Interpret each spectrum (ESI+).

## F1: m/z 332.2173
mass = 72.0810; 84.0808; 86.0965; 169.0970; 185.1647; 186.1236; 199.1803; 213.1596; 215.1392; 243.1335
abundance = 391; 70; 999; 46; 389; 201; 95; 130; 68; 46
ann = C4H10N+; C5H10N+; C5H12N+; C8H13N2O2+; C10H21N2O+; C8H16N3O2+; C11H23N2O+; C11H21N2O2+; C10H19N2O3+; C11H19N2O4+ loss of C4H11NO
Ion C15H30N3O5+, likely [M+H]+ of C15H29N3O5; structure open. It comes off at 0.7 min.
Possible structures for C15H29N3O5 [M+H]+ (probability): 0.09 Leu-Val-Thr, CC(C)CC(N)C(=O)NC(C(=O)NC(C(=O)O)C(C)O)C(C)C; 0.03 Ile-Val-Thr, CCC(C)C(N)C(=O)NC(C(=O)NC(C(=O)O)C(C)O)C(C)C; 0.88 other

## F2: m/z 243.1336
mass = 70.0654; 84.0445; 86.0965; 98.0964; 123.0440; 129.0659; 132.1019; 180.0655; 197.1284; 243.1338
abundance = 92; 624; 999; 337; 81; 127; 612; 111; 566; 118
ann = C4H8N+; C4H6NO+; C5H12N+; -; -; C5H9N2O2+; C6H14NO2+; -; C10H17N2O2+ loss of CH2O2; C11H19N2O4+ (precursor)
Level 3: related to the [M+H]+ ion of Pyroglutamylvaline, CC(C)C(NC(=O)C1CCC(=O)N1)C(=O)O, with +CH2 (+14.0157 Da). 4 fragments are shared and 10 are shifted. So [M+H]+ of C11H18N2O4. Likely change: one more CH2 (methylated form or homolog). The link is tentative. It comes off at 0.6 min.

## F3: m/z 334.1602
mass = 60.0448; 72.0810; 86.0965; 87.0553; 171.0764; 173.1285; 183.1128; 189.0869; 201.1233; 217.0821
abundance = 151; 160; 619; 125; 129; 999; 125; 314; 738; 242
ann = C2H6NO+; C4H10N+; C5H12N+; C3H7N2O+; C7H11N2O3+; C8H17N2O2+; C9H15N2O2+; C7H13N2O4+; C9H17N2O3+; C8H13N2O5+
Ion C13H24N3O7+, likely [M+H]+ of C13H23N3O7; structure open. It comes off at 0.4 min.

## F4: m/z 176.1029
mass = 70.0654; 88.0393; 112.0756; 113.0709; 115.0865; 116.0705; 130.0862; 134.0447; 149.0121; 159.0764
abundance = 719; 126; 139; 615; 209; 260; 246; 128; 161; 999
ann = C4H8N+; -; -; C5H9N2O+ loss of CH5NO2; C5H11N2O+ loss of CH3NO2; C5H10NO2+ loss of CH4N2O; -; -; -; C6H11N2O3+ loss of NH3
C6H13N3O3, [M+H]+: Citrulline or an isomer (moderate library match). C(N)(CCCNC(N)=O)C(=O)O. (Organic acids and derivatives > Carboxylic acids and derivatives). It comes off at 0.3 min.

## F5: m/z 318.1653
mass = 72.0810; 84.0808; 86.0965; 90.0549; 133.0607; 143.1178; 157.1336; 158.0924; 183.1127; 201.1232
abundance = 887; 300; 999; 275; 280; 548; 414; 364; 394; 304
ann = C4H10N+; C5H10N+; C5H12N+; C3H8NO2+; C4H9N2O3+; C7H15N2O+; C8H17N2O+; C6H12N3O2+; C9H15N2O2+; C9H17N2O3+
Ion C13H24N3O6+, likely [M+H]+ of C13H23N3O6; structure open. Class: Polypeptides. It comes off at 0.4 min.
Possible structures for C13H23N3O6 [M+H]+ (probability): 0.22 Val-Ala-Glu, CC(NC(=O)C(N)C(C)C)C(=O)NC(CCC(=O)O)C(=O)O; 0.78 other

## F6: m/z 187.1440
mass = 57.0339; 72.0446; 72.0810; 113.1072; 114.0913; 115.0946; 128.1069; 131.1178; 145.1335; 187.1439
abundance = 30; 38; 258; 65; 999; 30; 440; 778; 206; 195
ann = -; -; C4H10N+; C6H13N2+ loss of C3H6O2; C6H12NO+ loss of C3H7NO; -; C7H14NO+ loss of C2H5NO; C6H15N2O+ loss of C3H4O; C7H17N2O+ loss of C2H2O; C9H19N2O2+ (precursor)
Ion formula C9H19N2O2+; adduct and structure open. Class: Carboxylic acids and derivatives. May be an in-source fragment. It comes off at 0.7 min.

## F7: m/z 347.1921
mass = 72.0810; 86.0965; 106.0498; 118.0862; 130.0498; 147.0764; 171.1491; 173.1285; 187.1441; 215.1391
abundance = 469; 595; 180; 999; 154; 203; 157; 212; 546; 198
ann = C4H10N+; C5H12N+; C3H8NO3+; C5H12NO2+; C5H8NO3+; C5H11N2O3+; C9H19N2O+; C8H17N2O2+; C9H19N2O2+; C10H19N2O3+
Ion C14H27N4O6+, likely [M+H]+ of C14H26N4O6; structure open. It comes off at 0.4 min.

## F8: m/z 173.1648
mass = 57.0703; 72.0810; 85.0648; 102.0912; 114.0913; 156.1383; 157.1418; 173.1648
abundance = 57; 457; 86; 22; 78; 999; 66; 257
ann = C4H9+; C4H10N+; C5H9O+ loss of C4H12N2; -; C6H12NO+ loss of C3H9N; C9H18NO+ loss of NH3; -; C9H21N2O+ (precursor)
Ion formula C9H21N2O+; adduct and structure open. Class: Carboximidic acids and derivatives. It comes off at 0.6 min.

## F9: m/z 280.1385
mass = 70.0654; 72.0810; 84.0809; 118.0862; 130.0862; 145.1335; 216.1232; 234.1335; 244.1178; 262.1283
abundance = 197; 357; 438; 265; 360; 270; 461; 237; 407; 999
ann = C4H8N+; C4H10N+; C5H10N+; C5H12NO2+; C6H12NO2+; -; C10H18NO4+ loss of CH2O2 + H2O; C10H20NO5+ loss of CH2O2; C11H18NO5+ loss of 2 H2O; C11H20NO6+ loss of H2O
Ion C11H22NO7+, likely [M+H]+ of C11H21NO7; structure open. Class: Carboxylic acids and derivatives. It comes off at 0.3 min.
Possible structures for C11H21NO7 [M+H]+ (probability): 0.12 CC(C)C(NCC(=O)C(O)C(O)C(O)CO)C(=O)O; 0.08 N-(1-Deoxy-1-fructosyl)valine, CC(C)C(NCC1(O)OC(CO)C(O)C1O)C(=O)O; 0.06 N-(1-deoxy-fructopyranos-1-yl)-valine betaine, CC(C)C(NCC1(O)OCC(O)C(O)C1O)C(=O)O; 0.05 CC(C)C(NC(C=O)C(O)C(O)C(O)CO)C(=O)O; 0.69 other

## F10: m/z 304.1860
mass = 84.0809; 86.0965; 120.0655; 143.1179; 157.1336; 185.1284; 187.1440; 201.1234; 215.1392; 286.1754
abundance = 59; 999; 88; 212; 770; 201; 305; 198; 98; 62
ann = C5H10N+; C5H12N+; C4H10NO3+; C7H15N2O+; C8H17N2O+; C9H17N2O2+; C9H19N2O2+; C9H17N2O3+; C10H19N2O3+ loss of C3H7NO2; C13H24N3O4+ loss of H2O
Ion C13H26N3O5+, likely [M+H]+ of C13H25N3O5; structure open. Class: Polypeptides. It comes off at 0.5 min.
Possible structures for C13H25N3O5 [M+H]+ (probability): 0.24 Ile-Ala-Thr, CCC(C)C(N)C(=O)NC(C)C(=O)NC(C(=O)O)C(C)O; 0.06 Leu-Ala-Thr, CC(C)CC(N)C(=O)NC(C)C(=O)NC(C(=O)O)C(C)O; 0.70 other

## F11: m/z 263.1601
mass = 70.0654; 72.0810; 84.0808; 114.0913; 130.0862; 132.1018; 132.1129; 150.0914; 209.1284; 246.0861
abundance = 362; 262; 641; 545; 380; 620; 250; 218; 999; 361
ann = C4H8N+; C4H10N+; C5H10N+; C6H12NO+; C6H12NO2+; C6H14NO2+; -; C9H12NO+; C11H17N2O2+ loss of 3 H2O; -
Tentative composition C11H23N2O5+. It comes off at 0.3 min.

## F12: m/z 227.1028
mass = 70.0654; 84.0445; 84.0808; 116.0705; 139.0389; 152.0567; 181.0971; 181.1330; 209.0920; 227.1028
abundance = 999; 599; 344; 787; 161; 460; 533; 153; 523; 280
ann = C4H8N+; C4H6NO+; C5H10N+; C5H10NO2+; -; -; C9H13N2O2+ loss of CH2O2; -; C10H13N2O3+ loss of H2O; C10H15N2O4+ (precursor)
Formula C10H14N2O4, ion [M+H]+. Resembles PyroGlu-Pro (O=C1CCC(C(=O)N2CCCC2C(=O)O)N1) but not peak for peak; possibly an isomer. Belongs to Organic acids and derivatives / Carboxylic acids and derivatives. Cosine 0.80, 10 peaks. It comes off at 0.5 min.

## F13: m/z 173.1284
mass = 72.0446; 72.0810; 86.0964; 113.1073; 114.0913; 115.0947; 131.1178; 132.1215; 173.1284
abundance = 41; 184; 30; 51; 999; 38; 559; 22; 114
ann = C3H6NO+; C4H10N+; C5H12N+ loss of C3H5NO2; C6H13N2+ loss of C2H4O2; C6H12NO+ from *CCCCNC(C)=O; -; C6H15N2O+ loss of C2H2O; -; C8H17N2O2+ (precursor)
[M+H]+ of N-(4-acetamidobutyl)acetamide (C8H16N2O2); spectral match. CC(=O)NCCCCNC(C)=O. Compound class: Organic acids and derivatives > Carboxylic acids and derivatives. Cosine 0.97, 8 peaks. Co-elutes with F7, which gives this ion as a fragment: possibly formed in the source. It comes off at 0.5 min.

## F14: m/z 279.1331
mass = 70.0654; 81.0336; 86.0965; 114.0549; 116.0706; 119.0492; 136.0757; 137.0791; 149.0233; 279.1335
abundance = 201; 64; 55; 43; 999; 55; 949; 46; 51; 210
ann = C4H8N+ pyrrolinium (proline/pyrrolidine immonium); -; C5H12N+; C5H8NO2+ from *N1CCCC1C(=O)O; C5H10NO2+ from *N1CCCC1C(=O)O; C8H7O+; C8H10NO+ tyrosine immonium; -; C8H5O3+; C14H19N2O4+ (precursor)
Neutral formula C14H18N2O4 ([M+H]+); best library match tyrosyl-proline, SMILES NC(Cc1ccc(O)cc1)C(=O)N1CCCC1C(=O)O. Belongs to Organic acids and derivatives / Carboxylic acids and derivatives. It comes off at 0.6 min.

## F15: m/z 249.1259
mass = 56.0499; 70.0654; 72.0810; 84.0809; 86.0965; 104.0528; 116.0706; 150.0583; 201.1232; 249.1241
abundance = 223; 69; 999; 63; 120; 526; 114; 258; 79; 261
ann = C3H6N+; C4H8N+; C4H10N+; C5H10N+; C5H12N+; C4H10NS+; -; C5H12NO2S+ loss of C5H9NO; C9H17N2O3+ loss of CH4S; C10H21N2O3S+ (precursor)
[M+H]+ of C10H20N2O3S; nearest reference CSCCC(NC(=O)C(N)C(C)C)C(=O)O, or a close isomer. Could also be met-val (CSCCC(N)C(=O)NC(C(=O)O)C(C)C). Belongs to Organic acids and derivatives > Carboxylic acids and derivatives. It comes off at 0.6 min.

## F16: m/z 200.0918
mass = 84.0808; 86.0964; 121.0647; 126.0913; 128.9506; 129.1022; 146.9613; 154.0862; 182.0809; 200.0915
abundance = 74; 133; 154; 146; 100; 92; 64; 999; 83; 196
ann = C5H10N+; C5H12N+; C8H9O+ loss of CH5NO3; C7H12NO+ loss of C2H2O3; -; -; -; C8H12NO2+ loss of CH2O2; C9H12NO3+ loss of H2O; C9H14NO4+ (precursor)
Ion formula C9H14NO4+; adduct and structure open. It comes off at 0.6 min.

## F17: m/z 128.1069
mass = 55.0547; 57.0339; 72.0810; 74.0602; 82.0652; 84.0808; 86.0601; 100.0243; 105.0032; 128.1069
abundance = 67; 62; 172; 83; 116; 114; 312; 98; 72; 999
ann = C4H7+ loss of C3H7NO; C3H5O+ loss of C4H9N; C4H10N+ loss of C3H4O; C3H8NO+ loss of C4H6; C5H8N+ loss of C2H6O; C5H10N+ loss of C2H4O; C4H8NO+ loss of C3H6; -; -; C7H14NO+ (precursor)
Ion formula C7H14NO+; adduct and structure open. It comes off at 0.3 min.

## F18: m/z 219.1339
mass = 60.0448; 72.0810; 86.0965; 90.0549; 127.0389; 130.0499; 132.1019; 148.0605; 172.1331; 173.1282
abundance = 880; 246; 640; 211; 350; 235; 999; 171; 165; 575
ann = C2H6NO+; C4H10N+; C5H12N+; C3H8NO2+; C6H7O3+ loss of C3H12N2O; C5H8NO3+ loss of C4H11NO; C6H14NO2+ loss of C3H5NO2; C5H10NO4+ loss of C4H9N; -; C8H17N2O2+ loss of CH2O2
Ion C9H19N2O4+, likely [M+H]+ of C9H18N2O4; structure open. Class: Carboxylic acids and derivatives. It comes off at 0.6 min.

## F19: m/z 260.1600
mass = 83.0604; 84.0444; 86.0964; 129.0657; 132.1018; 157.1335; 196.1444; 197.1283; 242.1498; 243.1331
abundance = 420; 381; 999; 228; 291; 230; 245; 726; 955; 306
ann = C4H7N2+; C4H6NO+; C5H12N+; C5H9N2O2+; C6H14NO2+; C8H17N2O+; C10H18N3O+ loss of CH2O2 + H2O; C10H17N2O2+ loss of CH5NO2; C11H20N3O3+ loss of H2O; C11H19N2O4+ loss of NH3
Ion C11H22N3O4+, likely [M+H]+ of C11H21N3O4; structure open. Class: Carboxylic acids and derivatives. It comes off at 0.5 min.
Possible structures for C11H21N3O4 [M+H]+ (probability): 0.10 Gln-Ile, CCC(C)C(NC(=O)C(N)CCC(N)=O)C(=O)O; 0.06 Gln-Leu, CC(C)CC(NC(=O)C(N)CCC(N)=O)C(=O)O; 0.84 other

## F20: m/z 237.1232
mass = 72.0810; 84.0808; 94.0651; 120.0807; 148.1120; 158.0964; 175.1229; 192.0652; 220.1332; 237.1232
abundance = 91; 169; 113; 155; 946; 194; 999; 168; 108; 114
ann = C4H10N+; C5H10N+; C6H8N+; C8H10N+; C10H14N+ loss of C2H3NO3; C11H12N+ loss of CH5NO3; C11H15N2+ loss of CH2O3; C10H10NO3+ loss of C2H7N; -; C12H17N2O3+ (precursor)
Ion formula C12H17N2O3+; adduct and structure open. It comes off at 0.7 min.

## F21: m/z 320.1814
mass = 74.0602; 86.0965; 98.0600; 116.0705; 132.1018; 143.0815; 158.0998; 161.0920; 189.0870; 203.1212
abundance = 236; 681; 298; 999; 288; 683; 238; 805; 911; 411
ann = C3H8NO+; C5H12N+; C5H8NO+; C5H10NO2+; C6H14NO2+; C6H11N2O2+; -; C6H13N2O3+; C7H13N2O4+; -
Ion C13H26N3O6+, likely [M+H]+ of C13H25N3O6; structure open. Class: Carboxylic acids and derivatives. It comes off at 0.6 min.
Possible structures for C13H25N3O6 [M+H]+ (probability): 0.11 Ser-Thr-Ile, CCC(C)C(NC(=O)C(NC(=O)C(N)CO)C(C)O)C(=O)O; 0.09 Ser-Thr-Leu, CC(C)CC(NC(=O)C(NC(=O)C(N)CO)C(C)O)C(=O)O; 0.80 other

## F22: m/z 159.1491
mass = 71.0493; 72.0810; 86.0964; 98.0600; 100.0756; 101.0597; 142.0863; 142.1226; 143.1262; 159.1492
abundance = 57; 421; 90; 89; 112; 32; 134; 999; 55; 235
ann = C4H7O+ loss of C4H12N2; C4H10N+ loss of C4H9NO; C5H12N+ loss of C3H7NO; -; C5H10NO+ loss of C3H9N; -; -; C8H16NO+ loss of NH3; -; C8H19N2O+ (precursor)
Ion formula C8H19N2O+; adduct and structure open. It comes off at 0.4 min.

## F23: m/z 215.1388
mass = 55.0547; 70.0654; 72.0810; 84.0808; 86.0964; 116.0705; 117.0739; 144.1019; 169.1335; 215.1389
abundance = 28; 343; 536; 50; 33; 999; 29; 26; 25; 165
ann = C4H7+; C4H8N+ pyrrolinium (proline/pyrrolidine immonium); C4H10N+ valine immonium; C5H10N+; C5H12N+; C5H10NO2+ from *N1CCCC1C(=O)O; -; -; -; C10H19N2O3+ (precursor)
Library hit: Valylproline; C10H18N2O3; [M+H]+; CC(C)C(N)C(=O)N1CCCC1C(=O)O. (Organic acids and derivatives > Carboxylic acids and derivatives). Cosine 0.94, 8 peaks. It comes off at 0.4 min.

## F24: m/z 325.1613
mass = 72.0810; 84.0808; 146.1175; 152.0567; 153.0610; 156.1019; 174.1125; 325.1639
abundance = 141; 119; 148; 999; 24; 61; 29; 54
ann = C4H10N+ valine immonium; C5H10N+; C7H16NO2+ from *CCOC(=O)C(N)C(C)C; C5H6N5O+ from *n1cnc2c(O)nc(=N)[nH]c21; -; C8H14NO2+; C8H16NO3+ from *COCCOC(=O)C(N)C(C)C; C13H21N6O4+ (precursor)
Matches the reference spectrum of Valacyclovir. Formula C13H20N6O4, ion [M+H]+, structure CC(C)C(N)C(=O)OCCOCn1cnc2c(O)nc(=N)[nH]c21. (Carboxylic acids and derivatives). It comes off at 0.5 min.

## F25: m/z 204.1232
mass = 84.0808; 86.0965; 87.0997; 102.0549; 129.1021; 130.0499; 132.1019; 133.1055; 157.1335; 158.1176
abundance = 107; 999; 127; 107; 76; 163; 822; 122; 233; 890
ann = C5H10N+; C5H12N+; -; C4H8NO2+; -; C5H8NO3+ loss of C4H10O; C6H14NO2+ loss of C3H4O2; -; -; C8H16NO2+ loss of CH2O2
Ion formula C9H18NO4+; adduct and structure open. Class: Carboxylic acids and derivatives. It comes off at 0.5 min.

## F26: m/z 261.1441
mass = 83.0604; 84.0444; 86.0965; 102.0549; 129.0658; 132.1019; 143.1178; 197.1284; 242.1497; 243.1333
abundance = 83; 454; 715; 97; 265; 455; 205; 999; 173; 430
ann = C4H7N2+; C4H6NO+; C5H12N+; C4H8NO2+; C5H9N2O2+; C6H14NO2+; C7H15N2O+; C10H17N2O2+ loss of CH2O2 + H2O; -; C11H19N2O4+ loss of H2O
Ion C11H21N2O5+, likely [M+H]+ of C11H20N2O5; structure open. Class: Carboxylic acids and derivatives. It comes off at 0.6 min.
Possible structures for C11H20N2O5 [M+H]+ (probability): 0.43 glutamylisoleucine, CCC(C)C(NC(=O)C(N)CCC(=O)O)C(=O)O; 0.03 Glu-Leu, CC(C)CC(NC(=O)C(N)CCC(=O)O)C(=O)O; 0.03 gamma-Glu-Ile, CCC(C)C(NC(=O)CCC(N)C(=O)O)C(=O)O; 0.51 other

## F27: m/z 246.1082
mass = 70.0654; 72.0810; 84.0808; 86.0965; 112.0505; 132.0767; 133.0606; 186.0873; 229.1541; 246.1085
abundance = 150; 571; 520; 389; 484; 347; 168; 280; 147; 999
ann = C4H8N+; C4H10N+; C5H10N+; C5H12N+; C4H6N3O+; C4H10N3O2+; C4H9N2O3+; C7H12N3O3+ loss of C2H4O2; -; C9H16N3O5+ (precursor)
Ion formula C9H16N3O5+; adduct and structure open. It comes off at 0.3 min.

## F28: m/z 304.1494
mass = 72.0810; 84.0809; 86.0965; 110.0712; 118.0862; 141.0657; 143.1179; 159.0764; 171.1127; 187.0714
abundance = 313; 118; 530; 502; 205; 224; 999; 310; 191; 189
ann = C4H10N+; C5H10N+; C5H12N+; C5H8N3+; C5H12NO2+; C6H9N2O2+; C7H15N2O+; C6H11N2O3+; C8H15N2O2+; C7H11N2O4+
Ion C12H22N3O6+, likely [M+H]+ of C12H21N3O6; structure open. It comes off at 0.4 min.
Possible structures for C12H21N3O6 [M+H]+ (probability): 0.09 Gly-Ile-Asp, CCC(C)C(NC(=O)CN)C(=O)NC(CC(=O)O)C(=O)O; 0.04 Gly-Leu-Asp, CC(C)CC(NC(=O)CN)C(=O)NC(CC(=O)O)C(=O)O; 0.87 other

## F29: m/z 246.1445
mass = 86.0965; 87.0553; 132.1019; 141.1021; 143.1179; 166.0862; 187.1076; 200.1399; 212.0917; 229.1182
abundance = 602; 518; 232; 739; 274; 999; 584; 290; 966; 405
ann = C5H12N+; C3H7N2O+; C6H14NO2+; C7H13N2O+; C7H15N2O+; C9H12NO2+ loss of CH8N2O2; C8H15N2O3+ loss of C2H5NO; C9H18N3O2+ loss of CH2O2; -; C10H17N2O4+ loss of NH3
Ion C10H20N3O4+, likely [M+H]+ of C10H19N3O4; structure open. Class: Carboxylic acids and derivatives. It comes off at 0.5 min.
Possible structures for C10H19N3O4 [M+H]+ (probability): 0.18 Asparaginyl-Isoleucine, CCC(C)C(NC(=O)C(N)CC(N)=O)C(=O)O; 0.04 Asn-Leu, CC(C)CC(NC(=O)C(N)CC(N)=O)C(=O)O; 0.78 other

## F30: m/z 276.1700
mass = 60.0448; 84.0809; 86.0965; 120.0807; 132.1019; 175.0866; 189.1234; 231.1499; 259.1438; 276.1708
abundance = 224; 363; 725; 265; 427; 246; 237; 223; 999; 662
ann = C2H6NO+; C5H10N+; C5H12N+; C8H10N+; C6H14NO2+; C10H11N2O+; -; C14H19N2O+ loss of CH3NO; C15H19N2O2+ loss of NH3; C15H22N3O2+ (precursor)
Ion formula C15H22N3O2+; adduct and structure open. Class: Carboxylic acids and derivatives. It comes off at 0.6 min.
Possible structures for C15H21N3O2 [M+H]+ (probability): 0.11 3-(4-aminobutyl)-6-benzylpiperazine-2,5-dione, NCCCCC1NC(=O)C(Cc2ccccc2)NC1=O; 0.89 other

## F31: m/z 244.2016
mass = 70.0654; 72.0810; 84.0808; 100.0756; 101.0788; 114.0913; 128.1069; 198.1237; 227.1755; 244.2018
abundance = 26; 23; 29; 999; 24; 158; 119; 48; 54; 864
ann = -; -; -; C5H10NO+; -; C6H12NO+; C7H14NO+; -; C12H23N2O2+ loss of NH3; C12H26N3O2+ (precursor)
Ion C12H26N3O2+, likely [M+H]+ of C12H25N3O2; structure open. Class: Carboxylic acids and derivatives. It comes off at 0.4 min.
Possible structures for C12H25N3O2 [M+H]+ (probability): 0.17 CCC(=O)NCCCCNCCCNC(C)=O (in silico); 0.04 CCC(=O)NCCCNCCCCNC(C)=O (in silico); 0.79 other

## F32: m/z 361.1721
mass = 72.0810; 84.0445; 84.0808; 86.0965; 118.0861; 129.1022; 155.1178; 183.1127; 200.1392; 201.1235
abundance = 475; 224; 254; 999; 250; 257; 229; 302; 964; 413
ann = C4H10N+; C4H6NO+; C5H10N+; C5H12N+; C5H12NO2+; C6H13N2O+; C8H15N2O+; C9H15N2O2+; C9H18N3O2+; C9H17N2O3+
Ion C14H25N4O7+, likely [M+H]+ of C14H24N4O7; structure open. It comes off at 0.4 min.

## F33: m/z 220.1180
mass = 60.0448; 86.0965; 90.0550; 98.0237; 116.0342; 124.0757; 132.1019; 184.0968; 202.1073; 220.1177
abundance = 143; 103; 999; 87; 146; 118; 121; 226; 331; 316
ann = -; C5H12N+; C3H8NO2+; C4H4NO2+; C4H6NO3+ from *C(=O)NCCC(=O)O; C7H10NO+ loss of C2H8O4; -; C9H14NO3+ loss of 2 H2O; C9H16NO4+ loss of H2O; C9H18NO5+ (precursor)
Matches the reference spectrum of pantothenic acid. Formula C9H17NO5, ion [M+H]+, structure C(C)(C)(CO)C(O)C(=O)NCCC(=O)O. (Organooxygen compounds). It comes off at 0.6 min.

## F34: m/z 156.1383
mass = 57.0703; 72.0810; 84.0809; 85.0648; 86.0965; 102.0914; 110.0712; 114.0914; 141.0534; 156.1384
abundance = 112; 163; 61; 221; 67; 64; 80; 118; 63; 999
ann = C4H9+ loss of C5H9NO; C4H10N+ loss of C5H8O; C5H10N+ loss of C4H8O; C5H9O+ loss of C4H9N; C5H12N+ loss of C4H6O; C5H12NO+ loss of C4H6; -; C6H12NO+ loss of C3H6; -; C9H18NO+ (precursor)
Ion formula C9H18NO+; adduct and structure open. It comes off at 0.6 min.

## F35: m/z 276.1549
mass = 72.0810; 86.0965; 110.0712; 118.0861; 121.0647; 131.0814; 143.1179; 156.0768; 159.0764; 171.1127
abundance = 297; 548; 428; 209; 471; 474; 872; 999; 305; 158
ann = C4H10N+; C5H12N+; C5H8N3+; C5H12NO2+; C8H9O+; C5H11N2O2+; C7H15N2O+; C6H10N3O2+; C6H11N2O3+; C8H15N2O2+
Ion C11H22N3O5+, likely [M+H]+ of C11H21N3O5; structure open. It comes off at 0.4 min.
Possible structures for C11H21N3O5 [M+H]+ (probability): 0.15 Gly-Leu-Ser, CC(C)CC(NC(=O)CN)C(=O)NC(CO)C(=O)O; 0.85 other

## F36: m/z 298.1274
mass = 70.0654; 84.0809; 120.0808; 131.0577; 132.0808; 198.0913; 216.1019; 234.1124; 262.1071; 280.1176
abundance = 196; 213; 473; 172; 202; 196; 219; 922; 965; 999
ann = C4H8N+; C5H10N+; C8H10N+; -; C9H10N+; C13H12NO+; C13H14NO2+ loss of CH6O4; C13H16NO3+ loss of CH2O2 + H2O; C14H16NO4+ loss of 2 H2O; C14H18NO5+ loss of H2O
Ion C14H20NO6+, likely [M+H]+ of C14H19NO6; structure open. Class: Carboxylic acids and derivatives. It comes off at 0.5 min.
Possible structures for C14H19NO6 [M+H]+ (probability): 0.24 O=C(O)C(Cc1ccccc1)NCC1(O)OCC(O)C1O; 0.19 O=C(O)C(Cc1ccccc1)NCC(=O)C(O)C(O)CO; 0.57 other

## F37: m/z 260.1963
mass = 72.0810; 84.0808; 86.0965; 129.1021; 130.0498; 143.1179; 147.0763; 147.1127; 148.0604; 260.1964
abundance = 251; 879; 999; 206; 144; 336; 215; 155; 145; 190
ann = C4H10N+; C5H10N+; C5H12N+; C6H13N2O+; C5H8NO3+; C7H15N2O+; C5H11N2O3+; C6H15N2O2+; -; C12H26N3O3+ (precursor)
Ion C12H26N3O3+, likely [M+H]+ of C12H25N3O3; structure open. Class: Carboxylic acids and derivatives. It comes off at 0.4 min.
Possible structures for C12H25N3O3 [M+H]+ (probability): 0.17 isoleucyl-lysine, CCC(C)C(N)C(=O)NC(CCCCN)C(=O)O; 0.10 leucyllysine, CC(C)CC(N)C(=O)NC(CCCCN)C(=O)O; 0.04 H-Lys-Leu-OH, CC(C)CC(NC(=O)C(N)CCCCN)C(=O)O; 0.04 Lysyl-Isoleucine, CCC(C)C(NC(=O)C(N)CCCCN)C(=O)O; 0.65 other

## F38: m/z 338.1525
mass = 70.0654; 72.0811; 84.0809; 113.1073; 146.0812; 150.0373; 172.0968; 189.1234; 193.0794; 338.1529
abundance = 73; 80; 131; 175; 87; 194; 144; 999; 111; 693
ann = C4H8N+; C4H10N+; C5H10N+; C6H13N2+; C6H12NO3+; C8H8NS+; C8H14NO3+; C8H17N2O3+; C10H13N2S+; C16H24N3O3S+ (precursor)
Ion C16H24N3O3S+, likely [M+H]+ of C16H23N3O3S; structure open. It comes off at 0.4 min.

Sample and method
Organism: Homo sapiens
Acquired on: Q Exactive
This injection: method: C18 RP UHPLC positive, Q Exactive; material: stool; treatment: stored in buffer
Data set: Neurogerm Core buffer-stored samples.
